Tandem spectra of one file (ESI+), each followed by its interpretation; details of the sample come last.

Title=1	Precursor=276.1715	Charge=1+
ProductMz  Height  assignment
95.0615  132  C5H7N2+
138.1296  56  C9H16N+
150.1307  55
164.1134  31
230.1650  39
232.1815  1000  C14H22N3+ loss of CO2
233.1850  209
234.1858  33
241.1442  40
276.1711  361  precursor
Assignment: Composition C15H22N3O2+; not identified further. Estimated probability 0.95. RT = 3.3 min.
Structure candidates for C15H21N3O2 [M+H]+, most likely first: CCCCCc1cccn1C(Cc1cnc[nH]1)C(=O)O (in silico) 12%; something else 88%

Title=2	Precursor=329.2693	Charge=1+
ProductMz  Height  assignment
121.1024  112  C9H13+
137.1329  120  C10H17+
139.1106  107  C9H15O+
219.2108  414  C16H27+
237.2204  1000  C16H29O+ loss of C3H8O3
238.2241  200
255.2298  148  C16H31O2+ loss of C3H6O2
311.2570  524  C19H35O3+ loss of H2O
312.2595  114
329.2704  397  precursor
Assignment: Composition C19H37O4+; not identified further. Estimated probability 1.00. RT = 6.7 min

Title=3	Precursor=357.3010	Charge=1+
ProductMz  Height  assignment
95.0864  210  C7H11+
118.0837  168
121.0989  206
135.1172  191  C10H15+
247.2410  428  C18H31+
265.2516  1000  C18H33O+ loss of C3H8O3
266.2547  256
283.2593  192
339.2885  481  C21H39O3+ loss of H2O
357.2976  191  precursor
Assignment: Ion C21H41O4+, likely [M+H]+ of C21H40O4; structure open. Class: Glycerolipids. Estimated probability 0.95. RT = 7.4 min

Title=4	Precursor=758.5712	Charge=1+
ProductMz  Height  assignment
101.0967  168  C6H13O+
184.0724  1000  C5H15NO4P+
185.0721  292
229.1644  162
285.1733  184
331.1872  195
332.1555  216
373.1408  168
661.4778  303  C36H70O8P+ loss of C6H11N
756.5543  168
Assignment: [M+H]+ of PC 34:2, C42H80NO8P (rule-based lipid annotation). RT = 8.4 min

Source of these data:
Species: Homo sapiens
Mass spectrometer: maXis
Study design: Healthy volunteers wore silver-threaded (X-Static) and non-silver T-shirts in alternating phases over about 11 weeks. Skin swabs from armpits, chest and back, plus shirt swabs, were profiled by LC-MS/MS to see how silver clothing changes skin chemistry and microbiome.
Sample: clinical group: healthy; time: Week 11; method: reverse phase C18, positive ESI, Maxis Impact II; material: skin swab, upper back
Project: Lululemon clothes study
MassIVE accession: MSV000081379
